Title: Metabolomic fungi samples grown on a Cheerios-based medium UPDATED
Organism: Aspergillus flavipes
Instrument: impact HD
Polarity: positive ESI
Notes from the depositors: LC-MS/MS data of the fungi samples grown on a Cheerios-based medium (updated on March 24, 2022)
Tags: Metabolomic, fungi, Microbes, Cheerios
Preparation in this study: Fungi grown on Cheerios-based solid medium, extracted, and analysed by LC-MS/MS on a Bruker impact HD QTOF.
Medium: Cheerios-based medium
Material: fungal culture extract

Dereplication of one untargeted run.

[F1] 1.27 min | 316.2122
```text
> 84.0825 6
> 85.0642 8 <C5H9O+>
> 99.0441 12 <C5H7O2+>
> 105.0358 15
> 115.0383 19 <C5H7O3+>
> 116.0411 5
> 128.1015 5
> 137.0922 5
> 144.0675 9
> 149.0579 14
> 159.0644 46 <C7H11O4+>
> 160.0677 7
> 176.0916 19 <C7H14NO4+>
> 216.1229 100 <C10H18NO4+>
> 217.1261 15
> 316.2140 25 <precursor>
```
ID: Likely formula C16H29NO5 ([M+H]+, ion C16H30NO5+).
Chance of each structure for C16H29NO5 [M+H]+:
COC(=O)CCC(=O)OCCN1C(C)(C)CC(O)CC1(C)C 62%
C=C(CC(=O)OC)OOCCN1C(C)(C)CC(O)CC1(C)C 6%
COC(=O)CCC(=O)OCCN1C(C)(C)CCC(O)C1(C)C 3%
something else 29%

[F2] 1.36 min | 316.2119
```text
> 85.0660 11
> 99.0432 9 <C5H7O2+>
> 102.0911 11 <C5H12NO+>
> 115.0382 31 <C5H7O3+>
> 123.1179 17
> 128.1074 5 <C7H14NO+>
> 144.0637 10
> 148.9957 5
> 149.0579 16
> 159.0649 78 <C7H11O4+>
> 176.0934 16
> 177.0824 5
> 181.0905 5
> 209.1141 5
> 216.1235 100 <C10H18NO4+>
> 217.1257 20
> 260.1486 6 <C12H22NO5+ loss of C4H8>
> 316.2121 27 <precursor>
```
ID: Likely formula C16H29NO5 ([M+H]+, ion C16H30NO5+).
Chance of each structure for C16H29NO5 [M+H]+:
COC(=O)CCC(=O)OCCN1C(C)(C)CC(O)CC1(C)C 62%
C=C(CC(=O)OC)OOCCN1C(C)(C)CC(O)CC1(C)C 6%
COC(=O)CCC(=O)OCCN1C(C)(C)CCC(O)C1(C)C 3%
something else 29%

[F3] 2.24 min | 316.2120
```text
> 81.0694 9 <C6H9+>
> 84.0806 7 <C5H10N+>
> 102.0911 100 <C5H12NO+>
> 103.0950 7
> 115.0390 9 <C5H7O3+>
> 123.1166 29 <C9H15+>
> 128.1055 6
> 149.0586 6 <C9H9O2+>
> 316.2115 10 <precursor>
```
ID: Likely formula C16H29NO5 ([M+H]+, ion C16H30NO5+).
Chance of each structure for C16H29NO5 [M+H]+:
COC(=O)CCC(=O)OCCN1C(C)(C)CC(O)CC1(C)C 11%
CC1(C)CC(OC(=O)CCCC(=O)O)CC(C)(C)N1CCO (in silico) 3%
COC(=O)CCC(=O)OC1CC(C)(C)N(CCO)C(C)(C)C1 (in silico) 3%
something else 83%

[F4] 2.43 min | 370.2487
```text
> 84.0812 8 <C5H10N+>
> 176.1443 5
> 238.1230 4 <C16H16NO+>
> 256.1342 7
> 307.1842 5
> 309.1956 13 <C20H25N2O+ loss of C2H7NO>
> 321.1955 8 <C21H25N2O+ loss of CH7NO>
> 339.2061 100 <C21H27N2O2+ loss of CH5N>
> 340.2101 17
> 368.2323 25
> 370.2443 20 <precursor>
```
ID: Likely formula C22H31N3O2 ([M+H]+, ion C22H32N3O2+).

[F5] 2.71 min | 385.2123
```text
> 91.0542 9 <C7H7+>
> 105.0685 6
> 117.0697 22 <C9H9+>
> 118.0713 5
> 120.0797 21 <C8H10N+>
> 133.0643 16 <C9H9O+>
> 134.0954 10 <C9H12N+>
> 161.0599 32 <C10H9O2+>
> 167.0697 100 <C9H11O3+>
> 168.0743 9
> 174.1139 13 <C11H14N2+•>
> 175.1231 86 <C11H15N2+>
> 176.1063 25 <C11H14NO+>
> 193.0861 29 <C11H13O3+>
> 217.1328 25 <C13H17N2O+>
> 219.1486 6 <C13H19N2O+>
> 252.1236 10
> 343.2021 31
> 344.1996 5
> 367.2036 7
> 368.1871 22
> 385.2126 25 <precursor>
```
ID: Composition C22H29N2O4+; not identified further. Class: Phenols.

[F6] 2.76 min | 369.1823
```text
> 91.0541 6 <C7H7+>
> 117.0696 22 <C9H9+>
> 119.0487 7 <C8H7O+>
> 120.0805 24 <C8H10N+>
> 134.0959 10 <C9H12N+>
> 147.0434 36 <C9H7O2+>
> 148.0474 5
> 151.0384 50 <C8H7O3+>
> 158.0961 5 <C11H12N+>
> 174.1155 14 <C11H14N2+•>
> 175.1222 100 <C11H15N2+>
> 176.1066 18 <C11H14NO+>
> 176.1226 12
> 177.0542 46 <C10H9O3+>
> 217.1336 38 <C13H17N2O+>
> 218.1366 6
> 236.0913 10 <C12H14NO4+>
> 327.1705 38 <C19H23N2O3+ loss of C2H2O>
> 328.1746 8
> 352.1553 31
> 353.1579 8
> 369.1813 41 <precursor>
```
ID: Likely formula C21H24N2O4 ([M+H]+, ion C21H25N2O4+).
Chance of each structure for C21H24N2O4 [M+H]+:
CC(=O)N1CC(Cc2cc(O)c3c(c2)OCO3)NCC1Cc1ccccc1 (in silico) 14%
something else 86%

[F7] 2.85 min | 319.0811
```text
> 121.0282 7 <C7H5O2+>
> 151.0386 100 <C8H7O3+>
> 152.0404 9
> 167.0329 57 <C8H7O4+>
> 168.0349 4
> 177.0168 9 <C9H5O4+>
> 195.0301 6
> 203.0699 15 <C12H11O3+>
> 227.0703 5 <C14H11O3+ loss of C2H4O4>
> 231.0657 10
> 237.0547 5 <C15H9O3+ loss of CH6O4>
> 255.0654 8 <C15H11O4+ loss of CH2O2 + H2O>
> 259.0588 6 <C14H11O5+ loss of C2H4O2>
> 283.0593 26 <C16H11O5+ loss of 2 H2O>
> 284.0629 4
> 301.0710 10 <C16H13O6+ loss of H2O>
```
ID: Likely formula C16H14O7 ([M+H]+, ion C16H15O7+).
Chance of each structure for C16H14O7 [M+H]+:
Octoketide 4b, Cc1cc(O)cc2c1C(=O)CC(O)(Cc1cc(=O)cc(O)o1)O2 29%
Cc1cc(O)cc(O)c1C(=O)Cc1cc(O)cc(O)c1C(=O)O (in silico) 7%
something else 64%

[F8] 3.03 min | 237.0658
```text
> 151.0395 1
> 154.0645 9 <C11H8N+ loss of C3HNO2>
> 155.0627 2
> 164.0490 1
> 169.0754 5
> 180.0675 1
> 181.0758 15 <C12H9N2+ loss of C2O2>
> 182.0593 7 <C12H8NO+ loss of C2HNO>
> 183.0611 1
> 191.0651 8
> 192.0688 1
> 195.0548 1 <C12H7N2O+ loss of C2H2O>
> 208.0614 1
> 209.0702 7 <C13H9N2O+ loss of CO>
> 210.0713 1
> 217.0841 1
> 219.0530 1
> 237.0657 100 <precursor>
```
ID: Likely formula C14H8N2O2 ([M+H]+, ion C14H9N2O2+).

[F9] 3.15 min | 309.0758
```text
> 165.0686 6
> 178.0773 10 <C14H10+•>
> 179.0844 15 <C14H11+>
> 189.0692 25 <C15H9+>
> 190.0749 7
> 191.0835 5
> 206.0710 4
> 207.0801 23 <C15H11O+>
> 217.0642 12 <C16H9O+ loss of C2H4O4>
> 218.0717 9
> 219.0800 7
> 221.0593 7 <C15H9O2+ loss of C3H4O3>
> 234.0675 6
> 235.0748 27 <C16H11O2+ loss of C2H2O3>
> 236.0792 5
> 245.0629 13
> 247.0750 4
> 249.0544 11 <C16H9O3+ loss of C2H4O2>
> 263.0700 100 <C17H11O3+ loss of CH2O2>
> 264.0739 18
> 273.0546 7
> 291.0654 23 <C18H11O4+ loss of H2O>
```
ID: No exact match. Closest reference: Fluostatin C, CC12OC1C(O)c1c(cc(O)c3c1C(=O)c1cccc(O)c1-3)C2=O ([M+H]+ 325.0707), shifted by -15.9949 (-O). 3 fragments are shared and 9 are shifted. Formula C18H12O5, [M+H]+. The formula is firmer than the structure.

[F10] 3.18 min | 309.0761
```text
> 165.0695 6
> 178.0773 13 <C14H10+•>
> 179.0852 15 <C14H11+>
> 189.0690 25 <C15H9+>
> 190.0757 10
> 191.0835 6
> 207.0802 24 <C15H11O+>
> 217.0654 12
> 218.0704 7
> 219.0801 7
> 221.0601 8 <C15H9O2+ loss of C3H4O3>
> 234.0664 6
> 235.0751 32 <C16H11O2+ loss of C2H2O3>
> 236.0766 5
> 245.0609 16
> 246.0670 4
> 249.0543 11 <C16H9O3+ loss of C2H4O2>
> 263.0702 100 <C17H11O3+ loss of CH2O2>
> 264.0726 14
> 273.0545 7
> 291.0651 23 <C18H11O4+ loss of H2O>
```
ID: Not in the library, but it fragments like Fluostatin C (CC12OC1C(O)c1c(cc(O)c3c1C(=O)c1cccc(O)c1-3)C2=O) offset by -15.9949 = -O. 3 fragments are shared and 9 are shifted. Formula C18H12O5, [M+H]+. The link is tentative.

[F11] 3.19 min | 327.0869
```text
> 179.0851 9 <C14H11+>
> 189.0682 13
> 207.0790 18 <C15H11O+>
> 217.0623 6
> 218.0720 6
> 219.0792 6 <C16H11O+>
> 221.0595 4 <C15H9O2+>
> 234.0682 5
> 235.0755 25 <C16H11O2+ loss of C2H4O4>
> 245.0610 9
> 249.0537 10 <C16H9O3+ loss of C2H6O3>
> 251.0693 4 <C16H11O3+ loss of C2H4O3>
> 263.0706 100 <C17H11O3+ loss of CH2O2 + H2O>
> 264.0735 18
> 273.0550 8
> 291.0647 40 <C18H11O4+ loss of 2 H2O>
> 292.0685 11
```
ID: Likely formula C18H14O6 ([M+H]+, ion C18H15O6+).

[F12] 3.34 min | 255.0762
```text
> 154.0636 12
> 181.0759 23 <C12H9N2+ loss of C2H2O3>
> 193.0762 9 <C13H9N2+ loss of CH2O3>
> 209.0702 13 <C13H9N2O+ loss of CH2O2>
> 237.0653 100 <C14H9N2O2+ loss of H2O>
> 238.0693 11
```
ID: Likely formula C14H10N2O3 ([M+H]+, ion C14H11N2O3+).
Chance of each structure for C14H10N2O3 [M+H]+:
6-(hydroxymethyl)phenazine-1-carboxylic acid, O=C(O)c1cccc2nc3c(CO)cccc3nc12 22%
something else 78%

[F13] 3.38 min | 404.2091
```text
> 122.0709 11 <C6H8N3+>
> 150.0658 4 <C7H8N3O+>
> 151.0974 6 <C7H11N4+>
> 177.0769 7 <C8H9N4O+>
> 179.0927 11 <C8H11N4O+>
> 192.0641 9
> 198.1274 9 <C14H16N+>
> 205.0719 17 <C9H9N4O2+>
> 206.0790 10 <C9H10N4O2+•>
> 207.0876 100 <C9H11N4O2+>
> 208.0903 10
> 336.1458 23
> 337.1486 5
> 348.1460 20
> 349.1490 4
> 404.2089 52 <precursor>
```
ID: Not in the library, but it fragments like Roquefortine C (C=CC(C)(C)C12Cc3c(O)nc(Cc4c[nH]cn4)c(=O)n3C1Nc1ccccc12) offset by +14.0157 = +CH2. (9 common, 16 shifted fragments) Likely C23H25N5O2, observed as [M+H]+. Likely change: one more CH2 (methylated form or homolog). The scaffold is a hypothesis.

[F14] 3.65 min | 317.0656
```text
> 97.0639 4
> 109.0637 6
> 111.0794 6
> 123.0795 5
> 149.0599 9 <C9H9O2+>
> 202.0617 9
> 213.0557 10
> 230.0564 42 <C13H10O4+•>
> 231.0589 5
> 242.0553 16
> 243.0667 8
> 258.0518 100 <C14H10O5+•>
> 259.0539 13
> 273.0747 60 <C15H13O5+ loss of CO2>
> 274.0762 5
> 297.0429 17
> 298.0432 8
```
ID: Composition C16H13O7+; not identified further.

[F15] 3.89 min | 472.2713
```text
> 122.0705 5 <C6H8N3+>
> 156.0802 6 <C11H10N+>
> 179.0926 6 <C8H11N4O+>
> 198.1275 44 <C14H16N+>
> 199.1307 7
> 205.0718 14 <C9H9N4O2+>
> 206.0794 12 <C9H10N4O2+•>
> 207.0874 100 <C9H11N4O2+>
> 208.0905 11
> 219.0872 5 <C10H11N4O2+>
> 266.1907 9 <C19H24N+>
> 336.1460 21
> 337.1490 5
> 348.1459 21
> 349.1482 4
> 404.2089 80
> 405.2119 25
> 416.2093 10
> 472.2718 45 <precursor>
```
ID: Likely formula C28H33N5O2 ([M+H]+, ion C28H34N5O2+). Class: Indoles and derivatives.

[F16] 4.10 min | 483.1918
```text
> 133.0641 58 <C9H9O+>
> 134.0679 6
> 161.0594 100 <C10H9O2+>
> 162.0628 14
> 165.0532 16
> 191.0700 71 <C11H11O3+>
> 192.0725 8
> 203.0708 4 <C12H11O3+>
> 234.0914 32 <C16H12NO+>
> 235.0946 5
> 246.0923 5
> 263.1178 6 <C17H15N2O+>
> 272.1076 10
> 275.1179 29 <C18H15N2O+>
> 276.1187 4
> 412.1550 19 <C29H20N2O+•>
> 413.1608 6
> 424.1553 16
> 425.1552 6
> 441.1809 12 <C27H25N2O4+ loss of C2H2O>
> 442.1820 5
> 483.1928 33 <precursor>
```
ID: Likely formula C29H26N2O5 ([M+H]+, ion C29H27N2O5+).

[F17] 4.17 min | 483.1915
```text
> 105.0700 5 <C8H9+>
> 133.0642 52 <C9H9O+>
> 134.0674 5
> 161.0592 100 <C10H9O2+>
> 162.0615 12
> 165.0544 19 <C9H9O3+>
> 191.0702 85 <C11H11O3+>
> 192.0734 9
> 234.0907 32 <C16H12NO+>
> 235.0951 6
> 246.0903 5 <C17H12NO+>
> 263.1169 12 <C17H15N2O+>
> 272.1081 7
> 275.1172 33 <C18H15N2O+>
> 276.1208 9
> 412.1544 21 <C26H22NO4+ loss of C3H5NO>
> 413.1566 8
> 424.1546 25 <C27H22NO4+ loss of C2H5NO>
> 425.1576 6
> 441.1815 13
> 442.1841 6
> 483.1915 47 <precursor>
```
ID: Likely formula C29H26N2O5 ([M+H]+, ion C29H27N2O5+).

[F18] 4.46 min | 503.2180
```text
> 105.0332 25 <C7H5O+>
> 133.0642 18 <C9H9O+>
> 161.0592 42 <C10H9O2+>
> 162.0630 5
> 165.0542 27 <C9H9O3+>
> 191.0700 100 <C11H11O3+>
> 192.0733 12
> 295.1437 5 <C18H19N2O2+>
> 312.1234 95
> 313.1269 20
> 340.1535 7 <C20H22NO4+>
> 381.1811 25 <C22H25N2O4+>
> 382.1682 16
> 383.1692 5
> 443.1971 40
> 444.1925 17 <C28H28O5+•>
> 445.1891 4
> 461.2076 47
> 462.2108 15
> 485.2057 6 <C29H29N2O5+ loss of H2O>
> 503.2193 4 <precursor>
```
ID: Likely formula C29H30N2O6 ([M+H]+, ion C29H31N2O6+).

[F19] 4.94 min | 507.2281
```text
> 105.0332 31 <C7H5O+ benzoyl>
> 117.0694 14 <C9H9+>
> 122.0594 5 <C7H8NO+ from *NC(=O)c1ccccc1>
> 224.1068 15 <C15H14NO+ from *C(Cc1ccccc1)NC(=O)c1ccccc1>
> 238.1227 100 <C16H16NO+ from *CC(Cc1ccccc1)NC(=O)c1ccccc1>
> 239.1255 18
> 256.1332 10 <C16H18NO2+>
```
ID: [M+H]+ of Asperphenamate (C32H30N2O4); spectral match. O=C(NC(COC(=O)C(Cc1ccccc1)NC(=O)c1ccccc1)Cc1ccccc1)c1ccccc1. Belongs to Carboxylic acids and derivatives.

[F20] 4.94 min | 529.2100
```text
> 117.0692 5 <C9H9+>
> 238.1223 39 <C16H16NO+ from *CC(Cc1ccccc1)NC(=O)c1ccccc1>
> 239.1258 7
> 260.1046 14 <C16H15NNaO+>
> 292.0946 100 <C16H15NNaO3+>
> 293.0967 18
> 529.2094 26 <precursor>
```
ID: C32H30N2O4, seen as [M+Na]+; assigned to Asperphenamate, O=C(NC(COC(=O)C(Cc1ccccc1)NC(=O)c1ccccc1)Cc1ccccc1)c1ccccc1. Class: Carboxylic acids and derivatives.
Chance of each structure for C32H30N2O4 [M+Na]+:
Asperphenamate, O=C(NC(COC(=O)C(Cc1ccccc1)NC(=O)c1ccccc1)Cc1ccccc1)c1ccccc1 98%
something else 2%

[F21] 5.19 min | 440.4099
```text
> 102.0911 14 <C5H12NO+>
> 123.1159 4 <C9H15+>
> 283.2632 67 <C18H35O2+>
> 284.2664 13
> 300.2901 13
> 340.3211 100 <C21H42NO2+>
> 341.3244 22
> 440.4096 44 <precursor>
```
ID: Likely formula C27H53NO3 ([M+H]+, ion C27H54NO3+). Class: Fatty Acyls.
Chance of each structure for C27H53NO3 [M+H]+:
CCCCCCCCCCCCCCCC(=O)OCCN1C(C)(C)CC(O)CC1(C)C (in silico) 20%
something else 80%

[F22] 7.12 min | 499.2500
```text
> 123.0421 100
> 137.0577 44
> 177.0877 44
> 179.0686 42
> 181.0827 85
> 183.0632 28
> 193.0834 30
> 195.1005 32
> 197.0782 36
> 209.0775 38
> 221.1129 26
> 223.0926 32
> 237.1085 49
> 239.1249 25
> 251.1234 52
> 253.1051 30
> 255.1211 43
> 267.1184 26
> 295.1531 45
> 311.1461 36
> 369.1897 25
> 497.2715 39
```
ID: Unknown.

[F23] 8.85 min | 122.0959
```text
> 77.0395 7
> 79.0537 23 <C6H7+ loss of C2H5N>
> 80.0493 3 <C5H6N+ loss of C3H6>
> 80.0613 4
> 81.0693 4 <C6H9+ loss of C2H3N>
> 92.0491 4 <C6H6N+ loss of C2H6>
> 105.0447 9
> 106.0646 31 <C7H8N+ loss of CH4>
> 107.0722 28 <C7H9N+•>
> 108.0745 3
> 120.0795 17
> 122.0957 100 <precursor>
```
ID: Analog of 3,5-Dimethylpyridine (Cc1cncc(C)c1); mass difference +14.0157, +CH2. (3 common, 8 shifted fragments) That gives C8H11N ([M+H]+). Likely change: one more CH2 (methylated form or homolog). The link is tentative.
